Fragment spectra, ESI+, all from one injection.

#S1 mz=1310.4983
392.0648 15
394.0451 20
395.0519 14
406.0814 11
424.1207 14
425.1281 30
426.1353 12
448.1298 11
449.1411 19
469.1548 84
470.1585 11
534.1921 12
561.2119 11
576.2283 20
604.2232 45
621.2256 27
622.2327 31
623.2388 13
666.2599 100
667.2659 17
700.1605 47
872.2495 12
Unknown. Retention time: 5.1 min.

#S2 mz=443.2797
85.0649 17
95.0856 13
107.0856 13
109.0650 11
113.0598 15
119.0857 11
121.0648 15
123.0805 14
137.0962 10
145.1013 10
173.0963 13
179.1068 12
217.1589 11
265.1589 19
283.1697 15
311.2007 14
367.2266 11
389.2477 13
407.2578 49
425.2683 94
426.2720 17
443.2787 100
The ion is C27H39O5+. Retention time: 5.1 min.
Assigned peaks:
m/z 443.2787 C27H39O5+ precursor
m/z 425.2683 C27H37O4+
m/z 407.2578 C27H35O3+
m/z 389.2477 C27H33O2+
m/z 367.2266 C24H31O3+
m/z 311.2007 C21H27O2+
m/z 283.1697 C19H23O2+
m/z 265.1589 C19H21O+
m/z 217.1589 C15H21O+
m/z 179.1068 C11H15O2+
m/z 173.0963 C12H13O+
m/z 145.1013 C11H13+
m/z 137.0962 C9H13O+
m/z 123.0805 C8H11O+
m/z 121.0648 C8H9O+
m/z 119.0857 C9H11+
m/z 113.0598 C6H9O2+
m/z 109.0650 C7H9O+
m/z 107.0856 C8H11+
m/z 95.0856 C7H11+
m/z 85.0649 C5H9O+

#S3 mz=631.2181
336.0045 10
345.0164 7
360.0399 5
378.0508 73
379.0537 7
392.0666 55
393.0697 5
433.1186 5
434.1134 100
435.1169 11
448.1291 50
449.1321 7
Not annotated. Retention time: 5.3 min.

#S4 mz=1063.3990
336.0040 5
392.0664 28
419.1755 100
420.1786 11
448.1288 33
No annotation. Retention time: 5.1 min.

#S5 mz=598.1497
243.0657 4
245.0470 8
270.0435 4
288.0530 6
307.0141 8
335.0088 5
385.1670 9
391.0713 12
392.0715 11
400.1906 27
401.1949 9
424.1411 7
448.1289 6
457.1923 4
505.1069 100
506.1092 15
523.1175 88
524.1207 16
No annotation. Retention time: 5.1 min.

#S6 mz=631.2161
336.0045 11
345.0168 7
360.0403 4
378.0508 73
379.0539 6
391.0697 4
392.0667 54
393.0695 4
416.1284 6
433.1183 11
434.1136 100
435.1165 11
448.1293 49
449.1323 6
Not annotated. Retention time: 5.1 min.

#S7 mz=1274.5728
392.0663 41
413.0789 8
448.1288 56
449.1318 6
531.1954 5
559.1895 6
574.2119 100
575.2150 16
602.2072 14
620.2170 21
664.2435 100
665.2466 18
No annotation. Retention time: 5.2 min.

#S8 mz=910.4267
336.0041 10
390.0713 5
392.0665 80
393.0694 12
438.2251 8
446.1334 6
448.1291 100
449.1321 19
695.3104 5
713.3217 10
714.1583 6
No annotation. Retention time: 5.3 min.

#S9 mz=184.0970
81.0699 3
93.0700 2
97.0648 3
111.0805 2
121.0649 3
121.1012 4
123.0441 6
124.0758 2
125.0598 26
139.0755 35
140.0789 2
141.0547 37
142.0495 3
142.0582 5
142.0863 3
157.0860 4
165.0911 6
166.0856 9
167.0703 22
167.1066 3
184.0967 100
Ion C9H14NO3+, likely [M+H]+ of C9H13NO3; structure open. Retention time: 5.1 min.
Assigned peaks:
m/z 184.0967 C9H14NO3+ precursor
m/z 167.0703 C9H11O3+
m/z 166.0856 C9H12NO2+
m/z 157.0860 C8H13O3+
m/z 142.0863 C7H12NO2+
m/z 142.0495 C6H8NO3+
m/z 141.0547 C7H9O3+
m/z 139.0755 C8H11O2+
m/z 125.0598 C7H9O2+
m/z 124.0758 C7H10NO+
m/z 123.0441 C7H7O2+
m/z 121.0649 C8H9O+
m/z 111.0805 C7H11O+
m/z 97.0648 C6H9O+
m/z 93.0700 C7H9+
m/z 81.0699 C6H9+
Possible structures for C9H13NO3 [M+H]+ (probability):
3-Aipta, CC(=O)C1=C(O)C(C(C)C)NC1=O, p=0.19
other, p=0.81

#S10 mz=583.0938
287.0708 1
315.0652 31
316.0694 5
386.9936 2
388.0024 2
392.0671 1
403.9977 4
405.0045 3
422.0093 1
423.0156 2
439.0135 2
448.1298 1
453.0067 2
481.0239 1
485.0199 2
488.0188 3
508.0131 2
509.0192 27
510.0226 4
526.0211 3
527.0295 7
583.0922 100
Not annotated. Retention time: 5.0 min.

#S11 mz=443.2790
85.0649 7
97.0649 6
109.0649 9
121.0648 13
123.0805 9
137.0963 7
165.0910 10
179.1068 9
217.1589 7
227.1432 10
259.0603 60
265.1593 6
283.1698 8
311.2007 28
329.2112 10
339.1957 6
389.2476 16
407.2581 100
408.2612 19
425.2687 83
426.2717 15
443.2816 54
The ion is C27H39O5+. Retention time: 5.3 min.
Assigned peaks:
m/z 443.2816 C27H39O5+ precursor
m/z 425.2687 C27H37O4+
m/z 407.2581 C27H35O3+
m/z 389.2476 C27H33O2+
m/z 339.1957 C22H27O3+
m/z 329.2112 C21H29O3+
m/z 311.2007 C21H27O2+
m/z 283.1698 C19H23O2+
m/z 265.1593 C19H21O+
m/z 259.0603 C14H11O5+
m/z 227.1432 C16H19O+
m/z 217.1589 C15H21O+
m/z 179.1068 C11H15O2+
m/z 165.0910 C10H13O2+
m/z 137.0963 C9H13O+
m/z 123.0805 C8H11O+
m/z 121.0648 C8H9O+
m/z 109.0649 C7H9O+
m/z 97.0649 C6H9O+
m/z 85.0649 C5H9O+

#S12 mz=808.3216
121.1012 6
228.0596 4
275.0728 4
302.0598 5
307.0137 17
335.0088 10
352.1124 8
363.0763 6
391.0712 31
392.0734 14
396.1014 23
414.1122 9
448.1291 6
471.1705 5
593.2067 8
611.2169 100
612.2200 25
Unknown. Retention time: 5.3 min.

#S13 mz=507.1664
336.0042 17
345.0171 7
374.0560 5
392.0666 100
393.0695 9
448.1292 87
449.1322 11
No confident match or formula. Retention time: 5.2 min.

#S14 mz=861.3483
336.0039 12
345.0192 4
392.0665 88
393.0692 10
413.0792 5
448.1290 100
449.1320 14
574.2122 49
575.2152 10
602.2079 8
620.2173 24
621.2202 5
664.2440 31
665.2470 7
Unknown. Retention time: 5.2 min.

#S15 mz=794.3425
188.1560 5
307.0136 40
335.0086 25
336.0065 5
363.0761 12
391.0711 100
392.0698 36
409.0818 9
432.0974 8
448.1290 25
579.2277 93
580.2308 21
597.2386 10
Unassigned. Retention time: 5.2 min.

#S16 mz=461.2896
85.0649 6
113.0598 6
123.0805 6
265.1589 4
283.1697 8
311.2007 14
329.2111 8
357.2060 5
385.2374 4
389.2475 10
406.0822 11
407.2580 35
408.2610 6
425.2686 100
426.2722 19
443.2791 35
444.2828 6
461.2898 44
The ion is C27H41O6+. Likely class: Steroids and steroid derivatives. Retention time: 5.1 min.
Assigned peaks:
m/z 461.2898 C27H41O6+ precursor
m/z 443.2791 C27H39O5+
m/z 425.2686 C27H37O4+
m/z 407.2580 C27H35O3+
m/z 389.2475 C27H33O2+
m/z 385.2374 C24H33O4+
m/z 357.2060 C22H29O4+
m/z 329.2111 C21H29O3+
m/z 311.2007 C21H27O2+
m/z 283.1697 C19H23O2+
m/z 123.0805 C8H11O+
m/z 113.0598 C6H9O2+
m/z 85.0649 C5H9O+

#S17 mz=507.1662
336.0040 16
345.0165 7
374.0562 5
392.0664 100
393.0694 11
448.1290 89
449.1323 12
No annotation. Retention time: 5.0 min.

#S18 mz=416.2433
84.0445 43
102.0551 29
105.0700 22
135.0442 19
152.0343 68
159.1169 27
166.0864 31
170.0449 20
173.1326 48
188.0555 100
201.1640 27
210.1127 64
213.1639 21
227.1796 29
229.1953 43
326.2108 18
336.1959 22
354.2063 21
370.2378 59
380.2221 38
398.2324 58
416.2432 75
The ion is C24H34NO5+. Retention time: 5.2 min.
Assigned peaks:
m/z 416.2432 C24H34NO5+ precursor
m/z 398.2324 C24H32NO4+
m/z 380.2221 C24H30NO3+
m/z 370.2378 C23H32NO3+
m/z 354.2063 C22H28NO3+
m/z 336.1959 C22H26NO2+
m/z 326.2108 C21H28NO2+
m/z 229.1953 C17H25+
m/z 227.1796 C17H23+
m/z 213.1639 C16H21+
m/z 210.1127 C11H16NO3+
m/z 201.1640 C15H21+
m/z 188.0555 C7H10NO5+
m/z 173.1326 C13H17+
m/z 170.0449 C7H8NO4+
m/z 166.0864 C9H12NO2+
m/z 159.1169 C12H15+
m/z 152.0343 C7H6NO3+
m/z 135.0442 C8H7O2+
m/z 105.0700 C8H9+
m/z 102.0551 C4H8NO2+
m/z 84.0445 C4H6NO+

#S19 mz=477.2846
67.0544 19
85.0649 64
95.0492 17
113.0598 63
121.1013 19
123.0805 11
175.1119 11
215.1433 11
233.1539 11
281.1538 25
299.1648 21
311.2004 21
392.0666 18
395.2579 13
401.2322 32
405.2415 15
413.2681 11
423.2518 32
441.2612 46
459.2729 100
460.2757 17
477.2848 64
The ion is C27H41O7+. Retention time: 5.0 min.
Assigned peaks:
m/z 477.2848 C27H41O7+ precursor
m/z 459.2729 C27H39O6+
m/z 423.2518 C27H35O4+
m/z 413.2681 C26H37O4+
m/z 405.2415 C27H33O3+
m/z 401.2322 C24H33O5+
m/z 395.2579 C26H35O3+
m/z 311.2004 C21H27O2+
m/z 299.1648 C19H23O3+
m/z 233.1539 C15H21O2+
m/z 215.1433 C15H19O+
m/z 175.1119 C12H15O+
m/z 123.0805 C8H11O+
m/z 121.1013 C9H13+
m/z 113.0598 C6H9O2+
m/z 95.0492 C6H7O+
m/z 85.0649 C5H9O+
m/z 67.0544 C5H7+

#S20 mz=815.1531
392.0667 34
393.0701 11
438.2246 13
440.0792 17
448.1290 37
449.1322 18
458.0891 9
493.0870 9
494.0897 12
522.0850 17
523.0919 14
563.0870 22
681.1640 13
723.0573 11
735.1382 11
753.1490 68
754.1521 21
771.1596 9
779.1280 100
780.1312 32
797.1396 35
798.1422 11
Not annotated. Retention time: 5.1 min.

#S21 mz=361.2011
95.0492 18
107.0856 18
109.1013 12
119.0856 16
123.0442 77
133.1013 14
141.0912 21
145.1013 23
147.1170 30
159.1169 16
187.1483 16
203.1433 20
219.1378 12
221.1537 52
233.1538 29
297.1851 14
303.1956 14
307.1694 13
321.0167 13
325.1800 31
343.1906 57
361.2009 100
The ion is C21H29O5+. Likely class: Prenol lipids. Retention time: 5.1 min.
Assigned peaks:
m/z 361.2009 C21H29O5+ precursor
m/z 343.1906 C21H27O4+
m/z 325.1800 C21H25O3+
m/z 307.1694 C21H23O2+
m/z 303.1956 C19H27O3+
m/z 297.1851 C20H25O2+
m/z 233.1538 C15H21O2+
m/z 221.1537 C14H21O2+
m/z 219.1378 C14H19O2+
m/z 203.1433 C14H19O+
m/z 187.1483 C14H19+
m/z 159.1169 C12H15+
m/z 147.1170 C11H15+
m/z 145.1013 C11H13+
m/z 141.0912 C8H13O2+
m/z 133.1013 C10H13+
m/z 123.0442 C7H7O2+
m/z 119.0856 C9H11+
m/z 109.1013 C8H13+
m/z 107.0856 C8H11+
m/z 95.0492 C6H7O+

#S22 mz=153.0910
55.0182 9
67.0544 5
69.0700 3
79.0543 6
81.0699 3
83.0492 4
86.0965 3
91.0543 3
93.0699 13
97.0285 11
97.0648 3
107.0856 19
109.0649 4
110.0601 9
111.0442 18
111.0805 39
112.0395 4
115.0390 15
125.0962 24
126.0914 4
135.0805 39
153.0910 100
The ion is C9H13O2+. Retention time: 5.2 min.
Assigned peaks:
m/z 153.0910 C9H13O2+ precursor
m/z 135.0805 C9H11O+
m/z 125.0962 C8H13O+
m/z 111.0805 C7H11O+
m/z 111.0442 C6H7O2+
m/z 109.0649 C7H9O+
m/z 107.0856 C8H11+
m/z 97.0648 C6H9O+
m/z 97.0285 C5H5O2+
m/z 93.0699 C7H9+
m/z 91.0543 C7H7+
m/z 83.0492 C5H7O+
m/z 81.0699 C6H9+
m/z 79.0543 C6H7+
m/z 69.0700 C5H9+
m/z 67.0544 C5H7+
m/z 55.0182 C3H3O+

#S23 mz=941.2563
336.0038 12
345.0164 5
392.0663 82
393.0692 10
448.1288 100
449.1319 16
Not annotated. Retention time: 5.2 min.

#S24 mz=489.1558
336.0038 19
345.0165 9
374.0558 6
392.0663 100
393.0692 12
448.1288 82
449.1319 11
Not annotated. Retention time: 5.0 min.

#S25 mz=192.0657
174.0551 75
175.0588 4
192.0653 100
The ion is C10H10NO3+. Retention time: 5.2 min.
Assigned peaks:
m/z 192.0653 C10H10NO3+ precursor
m/z 174.0551 C10H8NO2+

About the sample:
Species: Alternaria
Instrument: Q Exactive
Preparation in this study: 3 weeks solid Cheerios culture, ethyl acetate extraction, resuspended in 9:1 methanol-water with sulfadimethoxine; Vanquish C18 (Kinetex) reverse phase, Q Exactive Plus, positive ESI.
Time: 3 weeks
Material: fungal culture extract
Method: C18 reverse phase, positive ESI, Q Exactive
Extract: ethyl acetate
Title: Chemical and Genetic Fungal Diversity
Keywords: LCMS, ALTERNARIA
